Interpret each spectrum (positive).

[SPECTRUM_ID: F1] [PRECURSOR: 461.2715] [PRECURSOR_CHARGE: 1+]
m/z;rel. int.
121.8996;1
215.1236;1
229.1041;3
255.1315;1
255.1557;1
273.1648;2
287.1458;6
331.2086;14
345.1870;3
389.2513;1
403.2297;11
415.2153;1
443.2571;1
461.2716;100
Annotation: Likely formula C21H42O9 ([M+Na]+, ion C21H42NaO9+). It comes off at 673 s.
Possible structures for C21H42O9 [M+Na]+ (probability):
CC(O)COC(C)COC(C)COC(C)COC(C)COC(C)COC(C)C(=O)O (in silico): 0.08
CC(O)COC(C)COC(C)COC(C)COC(C)COC(C)COCCC(=O)O: 0.06
CC(=O)COC(C)COC(CO)COC(C)COC(C)COC(C)COC(C)CO (in silico): 0.05
not listed: 0.81
Peak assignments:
229.1041 C9H18NaO5+
255.1557 C12H24NaO4+
287.1458 C12H24NaO6+
331.2086 C15H32NaO6+
345.1870 C15H30NaO7+
403.2297 C18H36NaO8+ (loss of C3H6O)
461.2716 C21H42NaO9+ (precursor)

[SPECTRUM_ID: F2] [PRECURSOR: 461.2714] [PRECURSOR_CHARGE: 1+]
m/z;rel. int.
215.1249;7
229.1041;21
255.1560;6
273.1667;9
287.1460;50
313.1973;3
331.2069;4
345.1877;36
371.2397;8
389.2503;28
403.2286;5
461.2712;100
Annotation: Likely formula C21H42O9 ([M+Na]+, ion C21H42NaO9+). It comes off at 693 s.
Possible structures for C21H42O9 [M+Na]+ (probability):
CC(O)COC(C)COC(C)COC(C)COC(C)COC(C)COC(C)C(=O)O (in silico): 0.09
CC(O)COC(C)COC(C)COC(C)COC(C)COC(C)COCCC(=O)O: 0.06
CC(=O)COC(C)COC(CO)COC(C)COC(C)COC(C)COC(C)CO (in silico): 0.04
not listed: 0.81
Peak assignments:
215.1249 C9H20NaO4+
229.1041 C9H18NaO5+
255.1560 C12H24NaO4+
273.1667 C12H26NaO5+
287.1460 C12H24NaO6+
313.1973 C15H30NaO5+
345.1877 C15H30NaO7+
371.2397 C18H36NaO6+ (loss of C3H6O3)
389.2503 C18H38NaO7+ (loss of C3H4O2)
403.2286 C18H36NaO8+ (loss of C3H6O)
461.2712 C21H42NaO9+ (precursor)

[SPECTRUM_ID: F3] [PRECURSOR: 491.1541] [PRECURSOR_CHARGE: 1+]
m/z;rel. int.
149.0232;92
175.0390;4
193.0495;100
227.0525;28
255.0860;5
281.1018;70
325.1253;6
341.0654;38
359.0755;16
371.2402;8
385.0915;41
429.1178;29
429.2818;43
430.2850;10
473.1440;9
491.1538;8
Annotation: Ion formula C24H27O11+; adduct and structure open. Likely class: Carboxylic acids and derivatives. It comes off at 715 s.
Peak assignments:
149.0232 C8H5O3+
193.0495 C10H9O4+
255.0860 C12H15O6+
281.1018 C14H17O6+
341.0654 C18H13O7+
359.0755 C18H15O8+
385.0915 C20H17O8+
429.1178 C22H21O9+ (loss of C2H6O2)
473.1440 C24H25O10+ (loss of H2O)
491.1538 C24H27O11+ (precursor)

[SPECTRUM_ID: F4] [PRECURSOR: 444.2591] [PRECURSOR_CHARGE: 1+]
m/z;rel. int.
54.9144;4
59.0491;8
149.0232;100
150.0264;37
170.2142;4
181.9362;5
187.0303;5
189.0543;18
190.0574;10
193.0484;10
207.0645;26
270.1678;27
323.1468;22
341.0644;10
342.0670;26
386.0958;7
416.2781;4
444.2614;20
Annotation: Likely formula C22H34O8 ([M+NH4]+, ion C22H38NO8+). Likely class: Benzene and substituted derivatives. It comes off at 752 s.
Peak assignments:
59.0491 C3H7O+
149.0232 C8H5O3+
189.0543 C11H9O3+
193.0484 C10H9O4+
207.0645 C11H11O4+
444.2614 C22H38NO8+ (precursor)

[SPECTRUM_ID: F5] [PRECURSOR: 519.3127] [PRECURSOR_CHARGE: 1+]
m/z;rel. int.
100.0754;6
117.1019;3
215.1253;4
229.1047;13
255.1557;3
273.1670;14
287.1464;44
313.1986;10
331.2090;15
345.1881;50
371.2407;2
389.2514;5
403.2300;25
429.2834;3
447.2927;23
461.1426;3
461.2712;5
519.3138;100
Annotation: Likely formula C24H48O10 ([M+Na]+, ion C24H48NaO10+). It comes off at 775 s.
Possible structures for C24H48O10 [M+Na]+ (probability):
CC(O)COC(C)COC(C)COC(C)COC(C)COC(C)COC(C)COCCC(=O)O: 0.16
CC(O)COC(C)COC(C)COC(C)COC(C)COC(C)COC(C)COC(C)C(=O)O (in silico): 0.06
CC(CO)OCC(C)OCC(C)OCC(C)OCC(C)OCC(C)OCC(C)OCCC(=O)O (in silico): 0.03
not listed: 0.75
Peak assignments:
215.1253 C9H20NaO4+
229.1047 C9H18NaO5+
255.1557 C12H24NaO4+
273.1670 C12H26NaO5+
287.1464 C12H24NaO6+
313.1986 C15H30NaO5+
331.2090 C15H32NaO6+
345.1881 C15H30NaO7+
371.2407 C18H36NaO6+
389.2514 C18H38NaO7+
403.2300 C18H36NaO8+
429.2834 C23H41O7+ (loss of CH7NaO3)
447.2927 C21H44NaO8+ (loss of C3H4O2)
461.2712 C21H42NaO9+ (loss of C3H6O)
519.3138 C24H48NaO10+ (precursor)

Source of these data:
Source given for the study: environmental samples
Mass spectrometer: Q Exactive
Preparation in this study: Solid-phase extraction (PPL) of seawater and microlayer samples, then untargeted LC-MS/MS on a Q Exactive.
Sample metadata: material: filter; extract: solid-phase extraction (PPL); setting: seaspray mesocosm
Title: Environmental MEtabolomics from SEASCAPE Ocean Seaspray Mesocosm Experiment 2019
